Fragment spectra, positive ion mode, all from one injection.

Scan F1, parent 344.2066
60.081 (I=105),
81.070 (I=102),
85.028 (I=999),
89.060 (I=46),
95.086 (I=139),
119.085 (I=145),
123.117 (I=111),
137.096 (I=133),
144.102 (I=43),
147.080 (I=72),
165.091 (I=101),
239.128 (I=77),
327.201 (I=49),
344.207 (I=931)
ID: [M+H]+ of CAR 10:2;O2, C17H29NO6 (rule-based lipid annotation). CE 30.
Fragment ions: m/z 60.081 C3H10N+ | m/z 81.070 C6H9+ | m/z 85.028 C4H5O2+ | m/z 89.060 C4H9O2+ | m/z 95.086 C7H11+ | m/z 119.085 C9H11+ | m/z 123.117 C9H15+ | m/z 137.096 C9H13O+ | m/z 144.102 C7H14NO2+ | m/z 147.080 C10H11O+ (loss of C7H19NO5) | m/z 165.091 C10H13O2+ (loss of C7H17NO4) | m/z 239.128 C13H19O4+ (loss of C4H11NO2) | m/z 344.207 C17H30NO6+ (precursor)

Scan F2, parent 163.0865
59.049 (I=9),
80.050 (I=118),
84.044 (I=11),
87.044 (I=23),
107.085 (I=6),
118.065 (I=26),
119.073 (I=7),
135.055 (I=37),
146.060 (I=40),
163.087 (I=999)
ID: Ion formula C9H11N2O+; adduct and structure open. (p = 1.00). CE 30.
Fragment ions: m/z 59.049 C3H7O+ (loss of C6H4N2) | m/z 80.050 C5H6N+ (loss of C4H5NO) | m/z 84.044 C4H6NO+ (loss of C5H5N) | m/z 107.085 C8H11+ (loss of CN2O) | m/z 118.065 C8H8N+ (loss of CH3NO) | m/z 135.055 C7H7N2O+ (loss of C2H4) | m/z 146.060 C9H8NO+ (loss of NH3) | m/z 163.087 C9H11N2O+ (precursor)

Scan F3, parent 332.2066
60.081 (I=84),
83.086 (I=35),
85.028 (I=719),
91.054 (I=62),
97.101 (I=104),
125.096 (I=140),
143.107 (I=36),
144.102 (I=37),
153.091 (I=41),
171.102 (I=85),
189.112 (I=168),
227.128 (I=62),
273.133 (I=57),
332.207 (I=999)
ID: CAR 9:1;O2, C16H29NO6, [M+H]+; acylcarnitine by its class-specific fragments. CE 30.
Fragment ions: m/z 60.081 C3H10N+ | m/z 83.086 C6H11+ | m/z 85.028 C4H5O2+ | m/z 91.054 C7H7+ | m/z 97.101 C7H13+ | m/z 125.096 C8H13O+ | m/z 143.107 C8H15O2+ (loss of C8H15NO4) | m/z 144.102 C7H14NO2+ (loss of C9H16O4) | m/z 153.091 C9H13O2+ (loss of C7H17NO4) | m/z 171.102 C9H15O3+ (loss of C7H15NO3) | m/z 189.112 C9H17O4+ (loss of C7H13NO2) | m/z 227.128 C12H19O4+ (loss of C4H11NO2) | m/z 273.133 C13H21O6+ (loss of C3H9N) | m/z 332.207 C16H30NO6+ (precursor)

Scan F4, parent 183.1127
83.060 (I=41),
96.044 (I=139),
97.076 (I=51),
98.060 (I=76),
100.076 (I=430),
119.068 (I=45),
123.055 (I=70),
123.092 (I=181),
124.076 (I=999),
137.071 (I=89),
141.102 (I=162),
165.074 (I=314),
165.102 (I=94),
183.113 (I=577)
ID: Ion formula C9H15N2O2+; adduct and structure open. (p = 0.99). CE 30.
Candidates for C9H14N2O2 [M+H]+, with the chance of each: CC(=O)NCCCN1CC=CC1=O (in silico): 0.14 | not listed: 0.86
Fragment ions: m/z 83.060 C4H7N2+ (loss of C5H8O2) | m/z 96.044 C5H6NO+ (loss of C4H9NO) | m/z 97.076 C5H9N2+ (loss of C4H6O2) | m/z 98.060 C5H8NO+ (loss of C4H7NO) | m/z 100.076 C5H10NO+ (loss of C4H5NO) | m/z 123.055 C6H7N2O+ (loss of C3H8O) | m/z 123.092 C7H11N2+ (loss of C2H4O2) | m/z 124.076 C7H10NO+ (loss of C2H5NO) | m/z 137.071 C7H9N2O+ (loss of C2H6O) | m/z 141.102 C7H13N2O+ (loss of C2H2O) | m/z 165.102 C9H13N2O+ (loss of H2O) | m/z 183.113 C9H15N2O2+ (precursor)

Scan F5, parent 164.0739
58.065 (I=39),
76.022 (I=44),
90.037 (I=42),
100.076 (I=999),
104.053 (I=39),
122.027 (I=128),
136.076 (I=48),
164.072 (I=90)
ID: Ion formula C6H14NO2S+; adduct and structure open. (p = 0.99). CE 30.
Fragment ions: m/z 76.022 C2H6NS+ (loss of C4H8O2) | m/z 90.037 C3H8NS+ (loss of C3H6O2) | m/z 100.076 C5H10NO+ (loss of CH4OS) | m/z 122.027 C3H8NO2S+ (loss of C3H6) | m/z 164.072 C6H14NO2S+ (precursor)

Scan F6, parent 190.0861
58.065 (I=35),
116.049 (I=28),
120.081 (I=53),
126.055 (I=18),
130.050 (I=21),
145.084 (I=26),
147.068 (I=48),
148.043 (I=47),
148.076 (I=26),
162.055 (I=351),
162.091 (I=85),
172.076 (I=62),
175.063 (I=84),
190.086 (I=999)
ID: Ion formula C11H12NO2+; adduct and structure open. May be an in-source fragment. (p = 1.00). CE 30.
Fragment ions: m/z 58.065 C3H8N+ (loss of C8H4O2) | m/z 116.049 C8H6N+ (loss of C3H6O2) | m/z 120.081 C8H10N+ (loss of C3H2O2) | m/z 126.055 C6H8NO2+ (loss of C5H4) | m/z 147.068 C9H9NO+• | m/z 148.076 C9H10NO+ (loss of C2H2O) | m/z 162.055 C9H8NO2+ (loss of C2H4) | m/z 162.091 C10H12NO+ (loss of CO) | m/z 172.076 C11H10NO+ (loss of H2O) | m/z 175.063 C10H9NO2+• | m/z 190.086 C11H12NO2+ (precursor)

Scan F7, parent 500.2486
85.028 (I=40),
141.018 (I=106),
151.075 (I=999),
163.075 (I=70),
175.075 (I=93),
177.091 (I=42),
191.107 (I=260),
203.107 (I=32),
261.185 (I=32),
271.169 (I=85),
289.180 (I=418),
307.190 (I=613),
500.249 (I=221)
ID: Likely formula C24H34O10 ([M+NH4]+, ion C24H38NO10+). (p = 0.97). CE 30.
Fragment ions: m/z 85.028 C4H5O2+ | m/z 141.018 C6H5O4+ | m/z 151.075 C9H11O2+ | m/z 163.075 C10H11O2+ | m/z 175.075 C11H11O2+ | m/z 177.091 C11H13O2+ | m/z 191.107 C12H15O2+ | m/z 271.169 C18H23O2+ | m/z 289.180 C18H25O3+ | m/z 307.190 C18H27O4+ (loss of C6H11NO6) | m/z 500.249 C24H38NO10+ (precursor)

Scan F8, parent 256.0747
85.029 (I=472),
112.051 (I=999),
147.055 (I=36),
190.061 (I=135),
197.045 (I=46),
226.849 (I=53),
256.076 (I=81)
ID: Best formula C10H13N3O3S as [M+H]+; not identified further. CE 30.
Fragment ions: m/z 85.029 C4H5O2+ (loss of C6H9N3OS) | m/z 112.051 C4H6N3O+ (loss of C6H8O2S) | m/z 190.061 C9H8N3O2+ (loss of CH6OS) | m/z 256.076 C10H14N3O3S+ (precursor)

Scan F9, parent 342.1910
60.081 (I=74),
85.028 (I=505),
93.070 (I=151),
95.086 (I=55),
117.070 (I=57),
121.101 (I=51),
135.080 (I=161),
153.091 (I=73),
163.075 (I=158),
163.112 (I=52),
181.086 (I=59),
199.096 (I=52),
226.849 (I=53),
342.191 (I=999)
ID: CAR 10:3;O2, C17H27NO6, [M+H]+; acylcarnitine by its class-specific fragments. CE 30.
Fragment ions: m/z 60.081 C3H10N+ | m/z 85.028 C4H5O2+ | m/z 93.070 C7H9+ | m/z 95.086 C7H11+ | m/z 117.070 C9H9+ | m/z 121.101 C9H13+ | m/z 135.080 C9H11O+ | m/z 153.091 C9H13O2+ (loss of C8H15NO4) | m/z 163.075 C10H11O2+ (loss of C7H17NO4) | m/z 163.112 C11H15O+ (loss of C6H13NO5) | m/z 181.086 C10H13O3+ (loss of C7H15NO3) | m/z 199.096 C10H15O4+ (loss of C7H13NO2) | m/z 342.191 C17H28NO6+ (precursor)

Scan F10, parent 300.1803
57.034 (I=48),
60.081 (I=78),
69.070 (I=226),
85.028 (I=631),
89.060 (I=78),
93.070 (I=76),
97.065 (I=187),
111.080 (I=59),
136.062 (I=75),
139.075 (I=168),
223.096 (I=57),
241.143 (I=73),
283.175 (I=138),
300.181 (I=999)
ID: Level 3: CAR 8:2;O | C15H25NO5 | [M+H]+. CE 30.
Fragment ions: m/z 57.034 C3H5O+ | m/z 60.081 C3H10N+ | m/z 69.070 C5H9+ | m/z 85.028 C4H5O2+ | m/z 89.060 C4H9O2+ | m/z 93.070 C7H9+ | m/z 97.065 C6H9O+ | m/z 111.080 C7H11O+ (loss of C8H15NO4) | m/z 139.075 C8H11O2+ (loss of C7H15NO3) | m/z 223.096 C12H15O4+ (loss of C3H11NO) | m/z 241.143 C13H21O4+ (loss of C2H5NO) | m/z 300.181 C15H26NO5+ (precursor)

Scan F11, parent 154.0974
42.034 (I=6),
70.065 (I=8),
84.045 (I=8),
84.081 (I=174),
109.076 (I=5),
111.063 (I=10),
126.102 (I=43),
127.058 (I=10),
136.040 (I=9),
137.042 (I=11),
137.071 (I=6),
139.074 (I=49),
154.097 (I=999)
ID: Ion formula C7H12N3O+; adduct and structure open. (p = 1.00). CE 30.
Fragment ions: m/z 70.065 C4H8N+ (loss of C3H4N2O) | m/z 84.045 C4H6NO+ (loss of C3H6N2) | m/z 84.081 C5H10N+ (loss of C2H2N2O) | m/z 126.102 C6H12N3+ (loss of CO) | m/z 139.074 C6H9N3O+• | m/z 154.097 C7H12N3O+ (precursor)

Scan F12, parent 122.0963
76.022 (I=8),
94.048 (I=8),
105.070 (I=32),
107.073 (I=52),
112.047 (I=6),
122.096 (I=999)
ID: Likely formula C8H11N ([M+H]+, ion C8H12N+). (p = 0.98). CE 30.
Candidates for C8H11N [M+H]+, with the chance of each: 3,4-Dimethylaniline, Cc1ccc(N)cc1C: 0.30 | 2,5-Xylidine, Cc1ccc(C)c(N)c1: 0.15 | 3,5-Xylidine, Cc1cc(C)cc(N)c1: 0.11 | 2,6-Xylidine, Cc1cccc(C)c1N: 0.08 | not listed: 0.36
Fragment ions: m/z 105.070 C8H9+ (loss of NH3) | m/z 107.073 C7H9N+• | m/z 122.096 C8H12N+ (precursor)

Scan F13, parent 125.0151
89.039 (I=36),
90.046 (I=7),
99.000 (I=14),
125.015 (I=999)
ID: Ion formula C7H6Cl+; adduct and structure open. (p = 0.99). CE 30.
Fragment ions: m/z 89.039 C7H5+ (loss of HCl) | m/z 90.046 C7H6+• | m/z 99.000 C5H4Cl+ (loss of C2H2) | m/z 125.015 C7H6Cl+ (precursor)

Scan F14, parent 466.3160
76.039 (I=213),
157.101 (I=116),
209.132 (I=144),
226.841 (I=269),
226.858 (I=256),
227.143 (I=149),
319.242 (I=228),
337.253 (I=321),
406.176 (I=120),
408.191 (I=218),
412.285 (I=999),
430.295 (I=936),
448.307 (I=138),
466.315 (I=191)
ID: C26H43NO6, [M+H]+: glycocholic acid or an isomer (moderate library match). CC(CCC(=O)NCC(=O)O)C1CCC2C3C(O)CC4CC(O)CCC4(C)C3CC(O)C12C. CE 30.
Fragment ions: m/z 76.039 C2H6NO2+ | m/z 157.101 C12H13+ | m/z 209.132 C16H17+ | m/z 227.143 C16H19O+ | m/z 319.242 C24H31+ (loss of C2H13NO6) | m/z 337.253 C24H33O+ (loss of C2H11NO5) | m/z 412.285 C26H38NO3+ (loss of 3 H2O) | m/z 430.295 C26H40NO4+ (loss of 2 H2O) | m/z 466.315 C26H44NO6+ (precursor)

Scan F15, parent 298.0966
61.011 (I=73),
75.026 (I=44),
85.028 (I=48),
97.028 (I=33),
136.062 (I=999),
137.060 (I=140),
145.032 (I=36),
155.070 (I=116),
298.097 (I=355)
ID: Neutral formula C11H15N5O3S ([M+H]+); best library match 5'-methylthioadenosine, SMILES CSCC1OC(n2cnc3c(N)ncnc32)C(O)C1O. Compound class: Nucleosides, nucleotides, and analogues / 5-deoxyribonucleosides. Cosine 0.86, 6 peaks. CE 30.
Fragment ions: m/z 61.011 C2H5S+ | m/z 75.026 C3H7S+ | m/z 97.028 C5H5O2+ | m/z 136.062 C5H6N5+ protonated adenine | m/z 145.032 C6H9O2S+ (loss of C5H7N5O) | m/z 298.097 C11H16N5O3S+ (precursor)

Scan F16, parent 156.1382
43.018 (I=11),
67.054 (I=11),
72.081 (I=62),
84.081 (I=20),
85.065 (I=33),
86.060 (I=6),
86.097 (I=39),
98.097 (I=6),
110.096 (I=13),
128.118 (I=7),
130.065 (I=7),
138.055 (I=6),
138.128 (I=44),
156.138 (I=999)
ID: Ion formula C9H18NO+; adduct and structure open. (p = 0.96). CE 30.
Fragment ions: m/z 43.018 C2H3O+ (loss of C7H15N) | m/z 67.054 C5H7+ (loss of C4H11NO) | m/z 72.081 C4H10N+ (loss of C5H8O) | m/z 84.081 C5H10N+ (loss of C4H8O) | m/z 85.065 C5H9O+ (loss of C4H9N) | m/z 86.060 C4H8NO+ (loss of C5H10) | m/z 86.097 C5H12N+ (loss of C4H6O) | m/z 98.097 C6H12N+ (loss of C3H6O) | m/z 110.096 C7H12N+ (loss of C2H6O) | m/z 138.128 C9H16N+ (loss of H2O) | m/z 156.138 C9H18NO+ (precursor)

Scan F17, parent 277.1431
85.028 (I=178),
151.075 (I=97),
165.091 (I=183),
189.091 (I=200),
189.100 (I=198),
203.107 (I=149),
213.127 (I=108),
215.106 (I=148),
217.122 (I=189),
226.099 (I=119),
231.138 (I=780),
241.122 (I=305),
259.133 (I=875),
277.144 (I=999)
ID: Likely formula C16H20O4 ([M+H]+, ion C16H21O4+). (p = 0.83). CE 30.
Candidates, with the chance of each: CC1=C(C)C(=O)C(CCC2(C)CCC(=O)O2)=C(C)C1=O as [M+H]+: 0.21 | CC(=CCC1=C(C)C(=O)C(C)=C(C)C1=O)CCC(=O)O as [M+H]+: 0.16 | Tocopheronic acid, CC1=C(C)C(=O)C(CCC(C)(O)CCC(=O)O)=C(C)C1=O as [M+H-H2O]+: 0.07 | not listed: 0.56
Fragment ions: m/z 85.028 C4H5O2+ (loss of C12H16O2) | m/z 151.075 C9H11O2+ (loss of C7H10O2) | m/z 165.091 C10H13O2+ (loss of C6H8O2) | m/z 189.091 C12H13O2+ (loss of C4H8O2) | m/z 203.107 C13H15O2+ (loss of C3H6O2) | m/z 213.127 C15H17O+ (loss of CH2O2 + H2O) | m/z 215.106 C14H15O2+ (loss of C2H6O2) | m/z 217.122 C14H17O2+ (loss of C2H4O2) | m/z 226.099 C15H14O2+• | m/z 231.138 C15H19O2+ (loss of CH2O2) | m/z 241.122 C16H17O2+ (loss of 2 H2O) | m/z 259.133 C16H19O3+ (loss of H2O) | m/z 277.144 C16H21O4+ (precursor)

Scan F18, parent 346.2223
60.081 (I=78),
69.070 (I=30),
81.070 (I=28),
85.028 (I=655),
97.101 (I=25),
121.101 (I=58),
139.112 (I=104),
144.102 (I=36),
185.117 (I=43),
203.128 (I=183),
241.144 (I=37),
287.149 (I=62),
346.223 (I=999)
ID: Lipid: CAR 10:1;O2 (C17H31NO6, [M+H]+). CE 30.
Fragment ions: m/z 60.081 C3H10N+ | m/z 69.070 C5H9+ | m/z 81.070 C6H9+ | m/z 85.028 C4H5O2+ | m/z 121.101 C9H13+ | m/z 139.112 C9H15O+ | m/z 144.102 C7H14NO2+ | m/z 185.117 C10H17O3+ (loss of C7H15NO3) | m/z 203.128 C10H19O4+ (loss of C7H13NO2) | m/z 241.144 C13H21O4+ (loss of C4H11NO2) | m/z 287.149 C14H23O6+ (loss of C3H9N) | m/z 346.223 C17H32NO6+ (precursor)

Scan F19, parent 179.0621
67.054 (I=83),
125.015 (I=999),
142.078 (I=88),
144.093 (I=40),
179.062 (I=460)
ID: Ion formula C11H12Cl+; adduct and structure open. Likely class: Benzene and substituted derivatives. (p = 0.99). CE 30.
Fragment ions: m/z 67.054 C5H7+ (loss of C6H5Cl) | m/z 125.015 C7H6Cl+ (loss of C4H6) | m/z 179.062 C11H12Cl+ (precursor)

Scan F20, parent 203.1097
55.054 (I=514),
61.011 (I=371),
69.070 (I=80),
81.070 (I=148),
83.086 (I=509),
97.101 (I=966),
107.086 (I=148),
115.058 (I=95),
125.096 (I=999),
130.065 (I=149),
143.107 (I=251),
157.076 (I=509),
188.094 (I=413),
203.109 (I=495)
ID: Ion formula C10H19O2S+; adduct and structure open. (p = 0.98). CE 30.
Fragment ions: m/z 55.054 C4H7+ (loss of C6H12O2S) | m/z 61.011 C2H5S+ (loss of C8H14O2) | m/z 69.070 C5H9+ (loss of C5H10O2S) | m/z 81.070 C6H9+ (loss of C4H10O2S) | m/z 83.086 C6H11+ (loss of C4H8O2S) | m/z 97.101 C7H13+ (loss of C3H6O2S) | m/z 107.086 C8H11+ (loss of C2H8O2S) | m/z 115.058 C6H11S+ (loss of C4H8O2) | m/z 125.096 C8H13O+ (loss of C2H6OS) | m/z 143.107 C8H15O2+ (loss of C2H4S) | m/z 203.109 C10H19O2S+ (precursor)

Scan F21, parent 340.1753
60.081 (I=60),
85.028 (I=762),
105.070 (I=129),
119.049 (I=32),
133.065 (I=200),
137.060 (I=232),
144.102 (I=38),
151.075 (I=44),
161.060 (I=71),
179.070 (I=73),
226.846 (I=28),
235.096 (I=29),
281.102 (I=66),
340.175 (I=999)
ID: Ion formula C17H26NO6+; adduct and structure open. (p = 1.00). CE 30.
Fragment ions: m/z 60.081 C3H10N+ | m/z 85.028 C4H5O2+ | m/z 105.070 C8H9+ | m/z 119.049 C8H7O+ | m/z 133.065 C9H9O+ | m/z 137.060 C8H9O2+ | m/z 144.102 C7H14NO2+ (loss of C10H12O4) | m/z 151.075 C9H11O2+ (loss of C8H15NO4) | m/z 161.060 C10H9O2+ (loss of C7H17NO4) | m/z 179.070 C10H11O3+ (loss of C7H15NO3) | m/z 281.102 C14H17O6+ (loss of C3H9N) | m/z 340.175 C17H26NO6+ (precursor)

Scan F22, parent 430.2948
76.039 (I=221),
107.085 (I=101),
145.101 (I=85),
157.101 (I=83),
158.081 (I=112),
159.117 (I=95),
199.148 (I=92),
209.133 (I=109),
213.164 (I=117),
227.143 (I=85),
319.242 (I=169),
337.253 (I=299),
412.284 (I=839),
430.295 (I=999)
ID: Ion formula C26H40NO4+; adduct and structure open. Likely class: Steroids and steroid derivatives. (p = 1.00). CE 30.
Fragment ions: m/z 76.039 C2H6NO2+ | m/z 107.085 C8H11+ | m/z 145.101 C11H13+ | m/z 157.101 C12H13+ | m/z 158.081 C7H12NO3+ | m/z 159.117 C12H15+ | m/z 199.148 C15H19+ | m/z 209.133 C16H17+ | m/z 213.164 C16H21+ | m/z 227.143 C16H19O+ | m/z 319.242 C24H31+ (loss of C2H9NO4) | m/z 337.253 C24H33O+ (loss of C2H7NO3) | m/z 412.284 C26H38NO3+ (loss of H2O) | m/z 430.295 C26H40NO4+ (precursor)

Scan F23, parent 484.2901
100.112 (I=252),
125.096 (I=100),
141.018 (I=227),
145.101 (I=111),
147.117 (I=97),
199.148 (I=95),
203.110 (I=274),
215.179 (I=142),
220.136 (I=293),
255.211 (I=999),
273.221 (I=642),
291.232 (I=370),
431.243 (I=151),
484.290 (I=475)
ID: Ion formula C25H42NO8+; adduct and structure open. Likely class: Steroids and steroid derivatives. (p = 1.00). CE 30.
Fragment ions: m/z 125.096 C8H13O+ | m/z 141.018 C6H5O4+ | m/z 145.101 C11H13+ | m/z 147.117 C11H15+ | m/z 199.148 C15H19+ | m/z 215.179 C16H23+ | m/z 255.211 C19H27+ | m/z 273.221 C19H29O+ | m/z 291.232 C19H31O2+ (loss of C6H11NO6) | m/z 431.243 C25H35O6+ (loss of 2 H2O + NH3) | m/z 484.290 C25H42NO8+ (precursor)

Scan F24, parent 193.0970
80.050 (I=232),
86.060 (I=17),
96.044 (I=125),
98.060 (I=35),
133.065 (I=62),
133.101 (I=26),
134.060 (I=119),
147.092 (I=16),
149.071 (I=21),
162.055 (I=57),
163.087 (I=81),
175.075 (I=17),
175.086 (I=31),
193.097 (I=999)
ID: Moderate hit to 3-Hydroxycotinine, CN1C(=O)C(O)CC1c1cccnc1; C10H12N2O2 as [M+H]+. The formula is firmer than the structure. Class: Organoheterocyclic compounds / Pyridines and derivatives. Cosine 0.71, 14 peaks. CE 30.
Fragment ions: m/z 80.050 C5H6N+ (loss of C5H7NO2) | m/z 86.060 C4H8NO+ (loss of C6H5NO) | m/z 96.044 C5H6NO+ (loss of C5H7NO) | m/z 134.060 C8H8NO+ (loss of C2H5NO) | m/z 147.092 C9H11N2+ (loss of CH2O2) | m/z 149.071 C8H9N2O+ (loss of C2H4O) | m/z 162.055 C9H8NO2+ (loss of CH5N) | m/z 175.086 C10H11N2O+ (loss of H2O) | m/z 193.097 C10H13N2O2+ (precursor)

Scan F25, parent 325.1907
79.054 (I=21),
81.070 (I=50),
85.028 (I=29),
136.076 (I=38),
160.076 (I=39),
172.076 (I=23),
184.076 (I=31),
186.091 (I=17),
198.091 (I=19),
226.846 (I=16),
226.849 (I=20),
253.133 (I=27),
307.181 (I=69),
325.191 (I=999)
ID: Level 3: C20H24N2O2 | [M+H]+ | Quinidine or isomer | COc1ccc2nccc(C(O)C3CC4CCN3CC4C=C)c2c1. (Alkaloids and derivatives / Cinchona alkaloids). CE 30.
Fragment ions: m/z 79.054 C6H7+ | m/z 81.070 C6H9+ | m/z 160.076 C10H10NO+ (loss of C10H15NO) | m/z 172.076 C11H10NO+ (loss of C9H15NO) | m/z 184.076 C12H10NO+ (loss of C8H15NO) | m/z 186.091 C12H12NO+ (loss of C8H13NO) | m/z 198.091 C13H12NO+ (loss of C7H13NO) | m/z 253.133 C16H17N2O+ (loss of C4H8O) | m/z 307.181 C20H23N2O+ (loss of H2O) | m/z 325.191 C20H25N2O2+ (precursor)

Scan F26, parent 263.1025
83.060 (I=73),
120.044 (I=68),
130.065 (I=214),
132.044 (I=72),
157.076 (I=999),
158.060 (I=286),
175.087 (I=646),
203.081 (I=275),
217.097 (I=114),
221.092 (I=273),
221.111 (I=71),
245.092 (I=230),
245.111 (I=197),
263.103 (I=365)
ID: Likely formula C13H14N2O4 ([M+H]+, ion C13H15N2O4+). Likely class: Indoles and derivatives. (p = 0.96). CE 30.
Candidates for C13H14N2O4 [M+H]+, with the chance of each: CC(=O)N1C(C(=O)O)CC2(O)c3ccccc3NC12: 0.40 | 2-acetamido-3-(2-oxo-1,3-dihydroindol-3-yl)propanoic acid, CC(=O)NC(CC1C(=O)Nc2ccccc21)C(=O)O: 0.16 | not listed: 0.44
Fragment ions: m/z 83.060 C4H7N2+ (loss of C9H8O4) | m/z 120.044 C7H6NO+ (loss of C6H9NO3) | m/z 130.065 C9H8N+ (loss of C4H7NO4) | m/z 132.044 C8H6NO+ (loss of C5H9NO3) | m/z 157.076 C10H9N2+ (loss of C3H6O4) | m/z 158.060 C10H8NO+ (loss of C3H7NO3) | m/z 175.087 C10H11N2O+ (loss of C3H4O3) | m/z 203.081 C11H11N2O2+ (loss of C2H4O2) | m/z 217.097 C12H13N2O2+ (loss of CH2O2) | m/z 221.092 C11H13N2O3+ (loss of C2H2O) | m/z 245.092 C13H13N2O3+ (loss of H2O) | m/z 263.103 C13H15N2O4+ (precursor)

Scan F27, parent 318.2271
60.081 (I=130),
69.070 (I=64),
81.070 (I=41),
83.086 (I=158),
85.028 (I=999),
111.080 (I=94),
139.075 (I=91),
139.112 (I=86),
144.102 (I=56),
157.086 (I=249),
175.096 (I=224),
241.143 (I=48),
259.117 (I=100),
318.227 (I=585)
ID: Lipid: CAR 9:0;O (C16H31NO5, [M+H]+). CE 30.
Fragment ions: m/z 60.081 C3H10N+ | m/z 69.070 C5H9+ | m/z 81.070 C6H9+ | m/z 83.086 C6H11+ | m/z 85.028 C4H5O2+ | m/z 111.080 C7H11O+ | m/z 139.075 C8H11O2+ (loss of C8H21NO3) | m/z 139.112 C9H15O+ (loss of C7H17NO4) | m/z 144.102 C7H14NO2+ (loss of C9H18O3) | m/z 157.086 C8H13O3+ (loss of C8H19NO2) | m/z 175.096 C8H15O4+ (loss of C8H17NO) | m/z 241.143 C13H21O4+ (loss of C3H11NO) | m/z 318.227 C16H32NO5+ (precursor)

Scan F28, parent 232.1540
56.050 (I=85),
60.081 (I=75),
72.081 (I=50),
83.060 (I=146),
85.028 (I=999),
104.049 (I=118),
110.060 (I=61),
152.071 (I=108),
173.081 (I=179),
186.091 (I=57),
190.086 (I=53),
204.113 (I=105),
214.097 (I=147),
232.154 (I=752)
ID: acylcarnitine; CAR 4:0; C11H21NO4; [M+H]+. CE 30.
Fragment ions: m/z 56.050 C3H6N+ (loss of C8H16O4) | m/z 60.081 C3H10N+ (loss of C8H12O4) | m/z 72.081 C4H10N+ (loss of C7H12O4) | m/z 85.028 C4H5O2+ (loss of C7H17NO2) | m/z 104.049 C7H6N+ (loss of C4H16O4) | m/z 110.060 C6H8NO+ (loss of C5H14O3) | m/z 152.071 C8H10NO2+ (loss of C3H12O2) | m/z 173.081 C8H13O4+ (loss of C3H9N) | m/z 232.154 C11H22NO4+ (precursor)

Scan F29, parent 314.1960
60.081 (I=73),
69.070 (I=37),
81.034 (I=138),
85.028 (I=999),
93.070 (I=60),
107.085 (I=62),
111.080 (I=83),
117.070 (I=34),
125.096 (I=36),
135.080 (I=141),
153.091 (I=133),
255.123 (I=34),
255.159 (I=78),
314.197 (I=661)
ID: acylcarnitine; CAR 9:2;O; C16H27NO5; [M+H]+. CE 30.
Fragment ions: m/z 60.081 C3H10N+ | m/z 81.034 C5H5O+ | m/z 85.028 C4H5O2+ | m/z 93.070 C7H9+ | m/z 107.085 C8H11+ | m/z 111.080 C7H11O+ | m/z 135.080 C9H11O+ (loss of C7H17NO4) | m/z 153.091 C9H13O2+ (loss of C7H15NO3) | m/z 255.159 C14H23O4+ (loss of C2H5NO) | m/z 314.197 C16H28NO5+ (precursor)

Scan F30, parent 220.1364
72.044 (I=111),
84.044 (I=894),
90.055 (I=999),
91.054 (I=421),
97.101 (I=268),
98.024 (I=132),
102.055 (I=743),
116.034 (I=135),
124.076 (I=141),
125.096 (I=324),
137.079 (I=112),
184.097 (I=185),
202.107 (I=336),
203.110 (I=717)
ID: Tentative composition C10H22NO2S+. This ion alone may not settle the call. (p = 0.90). CE 30.
Fragment ions: m/z 91.054 C7H7+ (loss of C3H15NO2S) | m/z 97.101 C7H13+ (loss of C3H9NO2S) | m/z 125.096 C8H13O+ (loss of C2H9NOS) | m/z 203.110 C10H19O2S+ (loss of NH3)

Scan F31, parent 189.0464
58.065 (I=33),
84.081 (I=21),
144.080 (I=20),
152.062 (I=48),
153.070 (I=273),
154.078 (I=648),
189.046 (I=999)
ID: Ion formula C12H10Cl+; adduct and structure open. (p = 0.99). CE 30.
Candidates, with the chance of each: 1-(8-chloronaphthalen-1-yl)ethanol, CC(O)c1cccc2cccc(Cl)c12 as [M+H-H2O]+: 0.14 | Clc1ccc(-c2ccccc2)cc1 as [M+H]+: 0.05 | not listed: 0.81
Fragment ions: m/z 153.070 C12H9+ (loss of HCl) | m/z 154.078 C12H10+• | m/z 189.046 C12H10Cl+ (precursor)

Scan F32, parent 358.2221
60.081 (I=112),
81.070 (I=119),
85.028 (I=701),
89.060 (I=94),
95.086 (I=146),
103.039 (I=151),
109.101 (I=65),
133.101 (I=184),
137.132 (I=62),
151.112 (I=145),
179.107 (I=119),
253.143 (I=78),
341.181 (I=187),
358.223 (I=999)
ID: acylcarnitine; CAR 11:2;O2; C18H31NO6; [M+H]+. CE 30.
Fragment ions: m/z 60.081 C3H10N+ | m/z 81.070 C6H9+ | m/z 85.028 C4H5O2+ | m/z 89.060 C4H9O2+ | m/z 95.086 C7H11+ | m/z 103.039 C4H7O3+ | m/z 109.101 C8H13+ | m/z 133.101 C10H13+ | m/z 137.132 C10H17+ | m/z 151.112 C10H15O+ | m/z 179.107 C11H15O2+ (loss of C7H17NO4) | m/z 253.143 C14H21O4+ (loss of C4H11NO2) | m/z 358.223 C18H32NO6+ (precursor)

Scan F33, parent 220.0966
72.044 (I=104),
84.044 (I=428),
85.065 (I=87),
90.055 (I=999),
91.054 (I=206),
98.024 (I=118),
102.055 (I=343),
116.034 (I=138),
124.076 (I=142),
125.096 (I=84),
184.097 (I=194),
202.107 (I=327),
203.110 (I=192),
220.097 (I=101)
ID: Tentative composition C12H14NO3+. (p = 0.71). CE 30.
Fragment ions: m/z 72.044 C3H6NO+ (loss of C9H8O2) | m/z 84.044 C4H6NO+ (loss of C8H8O2) | m/z 85.065 C5H9O+ (loss of C7H5NO2) | m/z 90.055 C3H8NO2+ (loss of C9H6O) | m/z 91.054 C7H7+ (loss of C5H7NO3) | m/z 98.024 C4H4NO2+ (loss of C8H10O) | m/z 102.055 C4H8NO2+ (loss of C8H6O) | m/z 116.034 C4H6NO3+ (loss of C8H8) | m/z 124.076 C7H10NO+ (loss of C5H4O2) | m/z 220.097 C12H14NO3+ (precursor)
